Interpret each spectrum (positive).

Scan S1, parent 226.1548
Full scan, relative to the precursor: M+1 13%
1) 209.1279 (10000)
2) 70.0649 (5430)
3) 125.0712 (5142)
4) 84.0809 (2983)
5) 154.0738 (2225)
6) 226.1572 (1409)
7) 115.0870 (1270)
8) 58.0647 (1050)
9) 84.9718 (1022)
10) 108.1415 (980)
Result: Ion C11H20N3O2+, likely [M+H]+ of C11H19N3O2; structure open. Class: Carboxylic acids and derivatives. Confidence 0.81. Observed at 15.7 min. Collision energy 50.
Possible structures for C11H19N3O2 [M+H]+ (probability): NCCCCC1NC(=O)C2CCCN2C1=O: 0.30 | not listed: 0.70
Peaks: 58.0647 C3H8N+ (C8H12N2O2 lost) | 70.0649 C4H8N+ (C7H12N2O2 lost) | 84.0809 C5H10N+ (C6H10N2O2 lost) | 115.0870 C5H11N2O+ (C6H9NO lost) | 125.0712 C6H9N2O+ (C5H11NO lost) | 154.0738 C7H10N2O2+• | 209.1279 C11H17N2O2+ (NH3 lost) | 226.1572 precursor

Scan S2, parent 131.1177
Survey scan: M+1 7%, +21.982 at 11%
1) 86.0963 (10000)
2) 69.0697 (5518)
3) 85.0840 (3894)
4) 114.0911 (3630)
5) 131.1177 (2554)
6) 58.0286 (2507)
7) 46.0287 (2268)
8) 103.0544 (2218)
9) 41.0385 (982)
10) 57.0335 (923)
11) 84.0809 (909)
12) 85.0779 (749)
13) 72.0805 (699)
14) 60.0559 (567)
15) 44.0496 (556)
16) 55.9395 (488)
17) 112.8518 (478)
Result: Ion C6H15N2O+, likely [M+H]+ of C6H14N2O; structure open. Class: Carboxylic acids and derivatives. Confidence 0.97. Observed at 15.6 min. Collision energy 50.
Possible structures for C6H14N2O [M+H]+ (probability): N-(5-aminopentyl)formamide, NCCCCCNC=O: 0.45 | not listed: 0.55
Peaks: 41.0385 C3H5+ (C3H10N2O lost) | 44.0496 C2H6N+ (C4H9NO lost) | 46.0287 CH4NO+ (C5H11N lost) | 57.0335 C3H5O+ (C3H10N2 lost) | 58.0286 C2H4NO+ (C4H11N lost) | 69.0697 C5H9+ (CH6N2O lost) | 72.0805 C4H10N+ (C2H5NO lost) | 84.0809 C5H10N+ (CH5NO lost) | 86.0963 C5H12N+ (CH3NO lost) | 114.0911 C6H12NO+ (NH3 lost) | 131.1177 precursor

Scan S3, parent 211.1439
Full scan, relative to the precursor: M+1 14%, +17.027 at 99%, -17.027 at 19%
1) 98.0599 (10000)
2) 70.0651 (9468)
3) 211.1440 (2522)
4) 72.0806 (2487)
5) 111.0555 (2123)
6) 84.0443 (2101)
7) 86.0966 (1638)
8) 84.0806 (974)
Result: Composition C11H19N2O2+; not identified further. Class: Carboxylic acids and derivatives. Confidence 1.00. Observed at 15.6 min. Collision energy 50.
Peaks: 70.0651 C4H8N+ (C7H11NO2 lost) | 72.0806 C4H10N+ (C7H9NO2 lost) | 84.0443 C4H6NO+ (C7H13NO lost) | 84.0806 C5H10N+ (C6H9NO2 lost) | 86.0966 C5H12N+ (C6H7NO2 lost) | 98.0599 C5H8NO+ (C6H11NO lost) | 111.0555 C5H7N2O+ (C6H12O lost) | 211.1440 precursor

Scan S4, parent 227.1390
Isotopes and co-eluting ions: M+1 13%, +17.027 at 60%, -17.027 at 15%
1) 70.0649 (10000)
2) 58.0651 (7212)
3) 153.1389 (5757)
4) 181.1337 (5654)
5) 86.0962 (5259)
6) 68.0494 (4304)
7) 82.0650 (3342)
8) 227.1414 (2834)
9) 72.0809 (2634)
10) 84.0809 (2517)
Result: Ion C11H19N2O3+, likely [M+H]+ of C11H18N2O3; structure open. Class: Carboxylic acids and derivatives. Confidence 0.98. Observed at 15.6 min. Collision energy 50.
Possible structures for C11H18N2O3 [M+H]+ (probability): cyclo(L-Leu-L-4-Hyp), CC(C)CC1NC(=O)C2CC(O)CN2C1=O: 0.12 | CC(C)CC1NC(=O)C2C(O)CCN2C1=O: 0.10 | CCC(C)C1NC(=O)C2C(O)CCN2C1=O: 0.07 | CCC(C)C1NC(=O)C2CCC(O)N2C1=O: 0.04 | Staphyloamide A, CCC(C)C1NC(=O)C2(O)CCCN2C1=O: 0.04 | not listed: 0.63
Peaks: 58.0651 C3H8N+ (C8H11NO3 lost) | 68.0494 C4H6N+ (C7H13NO3 lost) | 70.0649 C4H8N+ (C7H11NO3 lost) | 72.0809 C4H10N+ (C7H9NO3 lost) | 82.0650 C5H8N+ (C6H11NO3 lost) | 84.0809 C5H10N+ (C6H9NO3 lost) | 86.0962 C5H12N+ (C6H7NO3 lost) | 153.1389 C9H17N2+ (C2H2O3 lost) | 181.1337 C10H17N2O+ (CH2O2 lost) | 227.1414 precursor

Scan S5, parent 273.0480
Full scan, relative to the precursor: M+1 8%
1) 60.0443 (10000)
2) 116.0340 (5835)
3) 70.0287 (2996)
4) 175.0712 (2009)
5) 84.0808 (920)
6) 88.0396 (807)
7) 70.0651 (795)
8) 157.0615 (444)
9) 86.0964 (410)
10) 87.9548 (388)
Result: Ion C6H14N2O8P+, likely [M+H]+ of C6H13N2O8P; structure open. Class: Carboxylic acids and derivatives. Confidence 0.99. Observed at 15.6 min. Collision energy 50.
Possible structures for C6H13N2O8P [M+H]+ (probability): NC(CO)C(=O)NC(COP(=O)(O)O)C(=O)O (in silico): 0.13 | NC(COP(=O)(O)O)C(=O)NC(CO)C(=O)O (in silico): 0.07 | not listed: 0.80
Peaks: 60.0443 C2H6NO+ | 70.0287 C3H4NO+ | 70.0651 C4H8N+ | 84.0808 C5H10N+ (CH4NO8P lost) | 86.0964 C5H12N+ (CH2NO8P lost) | 88.0396 C3H6NO2+ (C3H8NO6P lost) | 116.0340 C4H6NO3+ (C2H8NO5P lost) | 157.0615 C4H14O4P+ (C2N2O4 lost) | 175.0712 C6H11N2O4+ (H3PO4 lost)

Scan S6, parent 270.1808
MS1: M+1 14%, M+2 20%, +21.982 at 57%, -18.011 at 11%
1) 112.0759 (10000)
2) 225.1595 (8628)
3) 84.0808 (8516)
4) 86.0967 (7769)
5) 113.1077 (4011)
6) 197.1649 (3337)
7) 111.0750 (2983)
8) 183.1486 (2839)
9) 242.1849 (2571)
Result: Composition C13H24N3O3+; not identified further. Class: Carboxylic acids and derivatives. Confidence 0.94. Observed at 15.6 min. Collision energy 50.
Peaks: 84.0808 C5H10N+ (C8H14N2O3 lost) | 86.0967 C5H12N+ (C8H12N2O3 lost) | 112.0759 C6H10NO+ (C7H14N2O2 lost) | 113.1077 C6H13N2+ (C7H11NO3 lost) | 183.1486 C10H19N2O+ (C3H5NO2 lost) | 197.1649 C11H21N2O+ (C2H3NO2 lost) | 225.1595 C12H21N2O2+ (CH3NO lost)

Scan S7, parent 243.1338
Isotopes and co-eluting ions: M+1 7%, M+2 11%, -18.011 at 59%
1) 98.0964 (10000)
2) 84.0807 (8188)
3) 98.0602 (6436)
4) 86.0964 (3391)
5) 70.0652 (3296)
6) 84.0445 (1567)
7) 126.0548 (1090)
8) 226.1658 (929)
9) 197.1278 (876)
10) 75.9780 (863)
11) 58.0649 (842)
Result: Composition C11H19N2O4+; not identified further. Confidence 0.99. Observed at 15.6 min. Collision energy 50.
Peaks: 58.0649 C3H8N+ (C8H11NO4 lost) | 70.0652 C4H8N+ (C7H11NO4 lost) | 84.0445 C4H6NO+ (C7H13NO3 lost) | 84.0807 C5H10N+ (C6H9NO4 lost) | 86.0964 C5H12N+ (C6H7NO4 lost) | 98.0602 C5H8NO+ (C6H11NO3 lost) | 98.0964 C6H12N+ (C5H7NO4 lost) | 126.0548 C6H8NO2+ (C5H11NO2 lost) | 197.1278 C10H17N2O2+ (CH2O2 lost)

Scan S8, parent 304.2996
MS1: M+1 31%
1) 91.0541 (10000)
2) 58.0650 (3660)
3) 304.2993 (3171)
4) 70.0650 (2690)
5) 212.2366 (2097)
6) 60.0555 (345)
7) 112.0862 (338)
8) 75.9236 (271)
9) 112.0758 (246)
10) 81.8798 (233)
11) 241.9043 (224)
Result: Composition C21H38N+; not identified further. Class: Benzene and substituted derivatives. Confidence 1.00. Observed at 15.6 min. Collision energy 50.
Peaks: 58.0650 C3H8N+ | 70.0650 C4H8N+ | 91.0541 C7H7+ | 212.2366 C14H30N+ (C7H8 lost) | 304.2993 precursor

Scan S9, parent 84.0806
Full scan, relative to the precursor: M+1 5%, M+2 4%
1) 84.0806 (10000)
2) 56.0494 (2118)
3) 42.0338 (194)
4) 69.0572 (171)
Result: Composition C5H10N+; not identified further. Possibly formed in the source. Confidence 1.00. Observed at 15.7 min. Collision energy 50.
Peaks: 42.0338 C2H4N+ (C3H6 lost) | 56.0494 C3H6N+ (C2H4 lost) | 84.0806 precursor

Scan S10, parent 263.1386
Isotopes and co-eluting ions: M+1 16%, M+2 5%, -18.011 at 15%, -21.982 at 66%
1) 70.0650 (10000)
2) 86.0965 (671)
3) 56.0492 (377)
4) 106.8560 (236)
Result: Ion C14H19N2O3+, likely [M+H]+ of C14H18N2O3; structure open. Confidence 0.97. Observed at 15.6 min. Collision energy 50.
Possible structures for C14H18N2O3 [M+H]+ (probability): Prolylyphenylalanine, O=C(O)C(Cc1ccccc1)NC(=O)C1CCCN1: 0.16 | not listed: 0.84
Peaks: 70.0650 C4H8N+ (C10H11NO3 lost) | 86.0965 C5H12N+ (C9H7NO3 lost)

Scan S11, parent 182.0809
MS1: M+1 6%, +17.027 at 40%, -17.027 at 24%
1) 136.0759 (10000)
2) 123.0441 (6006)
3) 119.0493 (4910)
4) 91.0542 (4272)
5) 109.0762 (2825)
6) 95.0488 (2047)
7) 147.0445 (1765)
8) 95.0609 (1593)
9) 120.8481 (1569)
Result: [M+H]+, C9H11NO3, NC(Cc1ccc(O)cc1)C(=O)O, Tyrosine [level 2] No standard was run, so an isomer is possible. Class: Organic acids and derivatives / Carboxylic acids and derivatives. Observed at 15.6 min. Collision energy 50.
Peaks: 91.0542 C7H7+ benzyl/tropylium | 95.0488 C6H7O+ (*c1ccc(O)cc1) | 119.0493 C8H7O+ (CH5NO2 lost) | 123.0441 C7H7O2+ (C2H5NO lost) | 136.0759 C8H10NO+ tyrosine immonium | 147.0445 C9H7O2+ (H2O + NH3 lost)

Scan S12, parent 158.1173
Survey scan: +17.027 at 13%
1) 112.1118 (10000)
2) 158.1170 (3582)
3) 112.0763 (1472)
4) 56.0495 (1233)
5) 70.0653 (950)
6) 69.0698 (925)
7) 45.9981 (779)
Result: Ion C8H16NO2+, likely [M+H]+ of C8H15NO2; structure open. Class: Carboxylic acids and derivatives. Confidence 0.83. Observed at 15.7 min. Collision energy 50.
Possible structures for C8H15NO2 [M+H]+ (probability): 2-(ethenylamino)-4-methylpentanoic acid, C=CNC(CC(C)C)C(=O)O: 0.18 | 2-methyl-4-(2-methylpropyl)-1,3-oxazolidin-5-one, CC(C)CC1NC(C)OC1=O: 0.09 | 2-(pentylideneamino)propanoic acid, CCCCC=NC(C)C(=O)O: 0.06 | C=CNC(C(=O)O)C(C)CC (in silico): 0.05 | not listed: 0.62
Peaks: 56.0495 C3H6N+ (C5H10O2 lost) | 69.0698 C5H9+ (C3H7NO2 lost) | 70.0653 C4H8N+ (C4H8O2 lost) | 112.0763 C6H10NO+ (C2H6O lost) | 112.1118 C7H14N+ (CH2O2 lost) | 158.1170 precursor

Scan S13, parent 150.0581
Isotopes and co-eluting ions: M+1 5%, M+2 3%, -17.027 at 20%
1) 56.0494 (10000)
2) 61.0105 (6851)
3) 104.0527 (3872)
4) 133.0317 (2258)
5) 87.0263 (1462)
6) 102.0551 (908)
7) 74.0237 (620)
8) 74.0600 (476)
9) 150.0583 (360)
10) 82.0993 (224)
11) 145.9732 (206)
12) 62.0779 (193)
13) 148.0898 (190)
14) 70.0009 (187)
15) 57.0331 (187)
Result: Putatively Methionine (C5H11NO2S, [M+H]+): S(C)CCC(N)C(=O)O Stereochemistry is not determined. Compound class: Carboxylic acids and derivatives. Observed at 15.6 min. Collision energy 50.
Peaks: 56.0494 C3H6N+ (C2H6O2S lost) | 57.0331 C3H5O+ (C2H7NOS lost) | 61.0105 C2H5S+ (C3H7NO2 lost) | 74.0237 C2H4NO2+ (C3H8S lost) | 74.0600 C3H8NO+ (C2H4OS lost) | 87.0263 C4H7S+ (CH5NO2 lost) | 102.0551 C4H8NO2+ (CH4S lost) | 104.0527 C4H10NS+ (CH2O2 lost) | 133.0317 C5H9O2S+ (NH3 lost) | 150.0583 precursor

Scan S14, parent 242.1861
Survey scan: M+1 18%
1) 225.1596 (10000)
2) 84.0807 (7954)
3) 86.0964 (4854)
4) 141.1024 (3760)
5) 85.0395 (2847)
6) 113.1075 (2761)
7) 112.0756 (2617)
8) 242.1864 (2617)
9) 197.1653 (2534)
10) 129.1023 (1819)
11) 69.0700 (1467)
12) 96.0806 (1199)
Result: Composition C12H24N3O2+; not identified further. Confidence 0.99. Observed at 15.6 min. Collision energy 50.
Peaks: 69.0700 C5H9+ (C7H15N3O2 lost) | 84.0807 C5H10N+ (C7H14N2O2 lost) | 85.0395 C3H5N2O+ (C9H19NO lost) | 86.0964 C5H12N+ (C7H12N2O2 lost) | 96.0806 C6H10N+ (C6H14N2O2 lost) | 112.0756 C6H10NO+ (C6H14N2O lost) | 113.1075 C6H13N2+ (C6H11NO2 lost) | 129.1023 C6H13N2O+ (C6H11NO lost) | 141.1024 C7H13N2O+ (C5H11NO lost) | 197.1653 C11H21N2O+ (CH3NO lost) | 225.1596 C12H21N2O2+ (NH3 lost) | 242.1864 precursor

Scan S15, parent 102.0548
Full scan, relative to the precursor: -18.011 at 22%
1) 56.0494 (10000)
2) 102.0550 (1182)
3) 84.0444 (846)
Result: Composition C4H8NO2+; not identified further. Possibly formed in the source. Confidence 1.00. Observed at 15.6 min. Collision energy 50.
Peaks: 56.0494 C3H6N+ (CH2O2 lost) | 84.0444 C4H6NO+ (H2O lost) | 102.0550 precursor

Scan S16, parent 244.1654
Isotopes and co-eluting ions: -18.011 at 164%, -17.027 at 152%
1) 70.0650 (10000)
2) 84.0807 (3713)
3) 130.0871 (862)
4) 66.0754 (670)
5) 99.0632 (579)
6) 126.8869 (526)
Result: Ion C11H22N3O3+, likely [M+H]+ of C11H21N3O3; structure open. Class: Carboxylic acids and derivatives. Confidence 0.98. Observed at 15.6 min. Collision energy 50.
Possible structures for C11H21N3O3 [M+H]+ (probability): Lysylproline, NCCCCC(N)C(=O)N1CCCC1C(=O)O: 0.16 | prolyllysine, NCCCCC(NC(=O)C1CCCN1)C(=O)O: 0.14 | not listed: 0.70
Peaks: 70.0650 C4H8N+ (C7H14N2O3 lost) | 84.0807 C5H10N+ (C6H12N2O3 lost)

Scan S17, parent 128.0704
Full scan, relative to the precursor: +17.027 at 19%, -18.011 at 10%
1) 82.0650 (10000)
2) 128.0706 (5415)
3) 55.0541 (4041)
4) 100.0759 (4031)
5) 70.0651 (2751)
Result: Composition C6H10NO2+; not identified further. Confidence 1.00. Observed at 15.6 min. Collision energy 50.
Possible structures (probability): O=C(O)C1=NCCCC1 as [M+H]+: 0.31 | Isoguvacine, O=C(O)C1=CCNCC1 as [M+H]+: 0.07 | O=C(O)C1CCC(O)CN1 as [M+H-H2O]+: 0.04 | 4-Methylene-proline, C=C1CNC(C(=O)O)C1 as [M+H]+: 0.04 | not listed: 0.54
Peaks: 55.0541 C4H7+ (C2H3NO2 lost) | 70.0651 C4H8N+ (C2H2O2 lost) | 82.0650 C5H8N+ (CH2O2 lost) | 100.0759 C5H10NO+ (CO lost) | 128.0706 precursor

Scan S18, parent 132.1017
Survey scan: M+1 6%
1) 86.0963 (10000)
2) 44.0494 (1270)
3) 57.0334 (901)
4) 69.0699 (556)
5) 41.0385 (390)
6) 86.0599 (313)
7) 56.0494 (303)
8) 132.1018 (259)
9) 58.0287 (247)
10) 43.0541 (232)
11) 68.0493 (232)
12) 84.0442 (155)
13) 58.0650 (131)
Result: Tentative: Leucine (C6H13NO2, [M+H]+), CC(C)CC(N)C(=O)O, or a close isomer. Could also be Norleucine (CCCCC(N)C(=O)O). (Organic acids and derivatives > Carboxylic acids and derivatives). Observed at 15.7 min. Collision energy 50.
Peaks: 41.0385 C3H5+ (C3H9NO2 lost) | 43.0541 C3H7+ (C3H7NO2 lost) | 44.0494 C2H6N+ (C4H8O2 lost) | 69.0699 C5H9+ (CH5NO2 lost) | 86.0963 C5H12N+ (CH2O2 lost) | 132.1018 precursor

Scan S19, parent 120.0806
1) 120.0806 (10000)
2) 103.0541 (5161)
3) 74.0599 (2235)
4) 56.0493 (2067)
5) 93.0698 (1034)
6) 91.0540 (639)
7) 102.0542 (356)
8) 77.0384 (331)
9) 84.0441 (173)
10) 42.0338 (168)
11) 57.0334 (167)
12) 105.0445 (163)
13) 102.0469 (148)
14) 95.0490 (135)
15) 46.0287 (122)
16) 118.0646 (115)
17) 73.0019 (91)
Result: Composition C8H10N+; not identified further. Possibly formed in the source. Confidence 1.00. Observed at 15.6 min. Collision energy 50.
Peaks: 56.0493 C3H6N+ (C5H4 lost) | 77.0384 C6H5+ (C2H5N lost) | 91.0540 C7H7+ (CH3N lost) | 93.0698 C7H9+ (HCN lost) | 103.0541 C8H7+ (NH3 lost) | 120.0806 precursor

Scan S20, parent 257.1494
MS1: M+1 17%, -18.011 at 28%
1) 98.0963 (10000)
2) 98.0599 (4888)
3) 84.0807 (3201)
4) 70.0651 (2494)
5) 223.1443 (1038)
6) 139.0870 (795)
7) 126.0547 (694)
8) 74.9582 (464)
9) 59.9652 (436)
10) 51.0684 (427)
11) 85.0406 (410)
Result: Ion C12H21N2O4+, likely [M+H]+ of C12H20N2O4; structure open. Class: Carboxylic acids and derivatives. Confidence 0.75. Observed at 15.6 min. Collision energy 50.
Possible structures for C12H20N2O4 [M+H]+ (probability): CCC(C)C(NC(=O)CN1CCCC1=O)C(=O)O: 0.10 | CC(C)CC(NC(=O)C1CCCN1C=O)C(=O)O (in silico): 0.06 | CCC(C)C(NC(=O)C1CCCN1C=O)C(=O)O (in silico): 0.05 | CC(C)CC(NC(=O)CN1CCCC1=O)C(=O)O: 0.03 | not listed: 0.76
Peaks: 70.0651 C4H8N+ (C8H13NO4 lost) | 84.0807 C5H10N+ (C7H11NO4 lost) | 98.0599 C5H8NO+ (C7H13NO3 lost) | 98.0963 C6H12N+ (C6H9NO4 lost) | 126.0547 C6H8NO2+ (C6H13NO2 lost) | 139.0870 C7H11N2O+ (C5H10O3 lost)

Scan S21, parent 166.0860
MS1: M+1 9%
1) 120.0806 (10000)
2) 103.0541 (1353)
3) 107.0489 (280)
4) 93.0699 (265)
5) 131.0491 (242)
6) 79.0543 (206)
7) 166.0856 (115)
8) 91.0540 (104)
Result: Phenylalanine, C9H11NO2, [M+H]+, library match (level 2). SMILES NC(Cc1ccccc1)C(=O)O Regioisomers cannot be ruled out by MS2. Belongs to Organic acids and derivatives > Carboxylic acids and derivatives. Observed at 15.7 min. Collision energy 50.
Peaks: 79.0543 C6H7+ (C3H5NO2 lost) | 91.0540 C7H7+ (C2H5NO2 lost) | 93.0699 C7H9+ (C2H3NO2 lost) | 103.0541 C8H7+ (CH5NO2 lost) | 107.0489 C7H7O+ (C2H5NO lost) | 120.0806 C8H10N+ (CH2O2 lost) | 131.0491 C9H7O+ (H2O + NH3 lost) | 166.0856 precursor

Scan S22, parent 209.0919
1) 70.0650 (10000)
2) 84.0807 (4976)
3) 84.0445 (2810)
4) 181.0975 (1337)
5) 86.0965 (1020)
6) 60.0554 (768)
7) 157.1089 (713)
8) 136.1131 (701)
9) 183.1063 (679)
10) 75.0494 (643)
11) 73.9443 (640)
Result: Composition C10H13N2O3+; not identified further. Confidence 0.98. Observed at 15.6 min. Collision energy 50.
Possible structures (probability): 1,7-diazatricyclo[7.3.0.03,7]dodecane-2,6,8-trione, O=C1C2CCC(=O)N2C(=O)C2CCCN12 as [M+H]+: 0.24 | Cyclo(Pro-Glu), O=C(O)CCC1NC(=O)C2CCCN2C1=O as [M+H-H2O]+: 0.06 | PyroGlu-Pro, O=C1CCC(C(=O)N2CCCC2C(=O)O)N1 as [M+H-H2O]+: 0.03 | not listed: 0.67
Peaks: 70.0650 C4H8N+ (C6H5NO3 lost) | 84.0445 C4H6NO+ (C6H7NO2 lost) | 84.0807 C5H10N+ (C5H3NO3 lost) | 181.0975 C9H13N2O2+ (CO lost)

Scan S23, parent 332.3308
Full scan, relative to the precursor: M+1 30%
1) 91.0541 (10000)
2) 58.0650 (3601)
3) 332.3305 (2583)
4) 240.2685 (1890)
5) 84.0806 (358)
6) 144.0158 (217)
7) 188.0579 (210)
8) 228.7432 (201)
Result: Composition C23H42N+; not identified further. Class: Benzene and substituted derivatives. Confidence 1.00. Observed at 15.6 min. Collision energy 50.
Peaks: 58.0650 C3H8N+ | 91.0541 C7H7+ | 240.2685 C16H34N+ (C7H8 lost) | 332.3305 precursor

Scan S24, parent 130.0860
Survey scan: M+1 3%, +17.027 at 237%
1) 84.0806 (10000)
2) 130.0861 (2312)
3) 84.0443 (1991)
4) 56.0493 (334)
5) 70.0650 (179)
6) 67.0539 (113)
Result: Composition C6H12NO2+; not identified further. Class: Carboxylic acids and derivatives. Possibly formed in the source. Confidence 1.00. Observed at 15.6 min. Collision energy 50.
Peaks: 84.0443 C4H6NO+ (C2H6O lost) | 84.0806 C5H10N+ (CH2O2 lost) | 130.0861 precursor

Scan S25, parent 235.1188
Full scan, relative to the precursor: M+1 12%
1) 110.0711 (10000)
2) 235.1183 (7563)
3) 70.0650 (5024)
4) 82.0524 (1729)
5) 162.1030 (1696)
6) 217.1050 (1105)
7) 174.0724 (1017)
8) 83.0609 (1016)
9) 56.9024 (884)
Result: Neutral formula C11H14N4O2 ([M+H]+); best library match Cyclo(his-pro), SMILES O=C1NC(Cc2cnc[nH]2)C(=O)N2CCCC12. Compound class: Organic acids and derivatives > Carboxylic acids and derivatives. Observed at 15.6 min. Collision energy 50.
Peaks: 70.0650 C4H8N+ (C7H7N3O2 lost) | 83.0609 C4H7N2+ (C7H8N2O2 lost) | 110.0711 C5H8N3+ (C6H7NO2 lost) | 162.1030 C9H12N3+ (C2H3NO2 lost) | 235.1183 precursor

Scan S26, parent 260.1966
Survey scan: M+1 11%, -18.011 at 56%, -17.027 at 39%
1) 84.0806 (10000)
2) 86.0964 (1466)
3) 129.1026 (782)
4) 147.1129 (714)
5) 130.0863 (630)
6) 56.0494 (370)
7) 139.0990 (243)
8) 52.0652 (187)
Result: Putatively H-Lys-Leu-OH (C12H25N3O3, [M+H]+): CC(C)CC(NC(=O)C(N)CCCCN)C(=O)O The isomer Lysyl-Isoleucine (CCC(C)C(NC(=O)C(N)CCCCN)C(=O)O) fits about as well. (Organic acids and derivatives > Carboxylic acids and derivatives). Observed at 15.6 min. Collision energy 50.
Peaks: 56.0494 C3H6N+ | 84.0806 C5H10N+ (C7H16N2O3 lost) | 86.0964 C5H12N+ (C7H14N2O3 lost) | 129.1026 C6H13N2O+ (C6H13NO2 lost) | 130.0863 C6H12NO2+ (C6H14N2O lost) | 147.1129 C6H15N2O2+ (C6H11NO lost)

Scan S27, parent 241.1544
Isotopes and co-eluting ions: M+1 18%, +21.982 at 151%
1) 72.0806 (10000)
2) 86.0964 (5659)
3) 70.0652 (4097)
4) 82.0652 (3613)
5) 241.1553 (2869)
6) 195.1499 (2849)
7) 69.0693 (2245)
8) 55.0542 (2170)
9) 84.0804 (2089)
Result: Composition C12H21N2O3+; not identified further. Class: Carboxylic acids and derivatives. Confidence 1.00. Observed at 15.7 min. Collision energy 50.
Peaks: 55.0542 C4H7+ (C8H14N2O3 lost) | 69.0693 C5H9+ (C7H12N2O3 lost) | 70.0652 C4H8N+ (C8H13NO3 lost) | 72.0806 C4H10N+ (C8H11NO3 lost) | 82.0652 C5H8N+ (C7H13NO3 lost) | 84.0804 C5H10N+ (C7H11NO3 lost) | 86.0964 C5H12N+ (C7H9NO3 lost) | 195.1499 C11H19N2O+ (CH2O2 lost) | 241.1553 precursor

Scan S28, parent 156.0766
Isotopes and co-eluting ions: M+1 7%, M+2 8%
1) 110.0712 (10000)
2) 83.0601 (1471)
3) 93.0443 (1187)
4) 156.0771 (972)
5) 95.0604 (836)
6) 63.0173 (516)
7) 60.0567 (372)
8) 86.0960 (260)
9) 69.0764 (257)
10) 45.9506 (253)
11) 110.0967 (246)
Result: Composition C6H10N3O2+; not identified further. Class: Carboxylic acids and derivatives. Possibly formed in the source. Confidence 1.00. Observed at 15.6 min. Collision energy 50.
Peaks: 83.0601 C4H7N2+ (C2H3NO2 lost) | 93.0443 C5H5N2+ (CH5NO2 lost) | 95.0604 C5H7N2+ (CH3NO2 lost) | 110.0712 C5H8N3+ (CH2O2 lost) | 156.0771 precursor

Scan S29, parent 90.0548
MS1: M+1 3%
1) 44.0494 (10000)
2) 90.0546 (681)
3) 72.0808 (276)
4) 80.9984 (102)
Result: Composition C3H8NO2+; not identified further. Confidence 1.00. Observed at 15.7 min. Collision energy 50.
Possible structures for C3H7NO2 [M+H]+ (probability): Alanine, CC(N)C(=O)O: 0.11 | Sarcosine, CNCC(=O)O: 0.04 | beta-Alanine, NCCC(=O)O: 0.03 | not listed: 0.82
Peaks: 44.0494 C2H6N+ (CH2O2 lost) | 90.0546 precursor

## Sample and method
Sample origin: Escherichia coli
MS platform: Thermo Orbitrap Exploris 240
Sample metadata: treatment: untreated growth control; strain: clinical isolate; time: 2 h; material: culture supernatant; timepoint: 2h; sample source: E coli bacteria medium supernatant
Study: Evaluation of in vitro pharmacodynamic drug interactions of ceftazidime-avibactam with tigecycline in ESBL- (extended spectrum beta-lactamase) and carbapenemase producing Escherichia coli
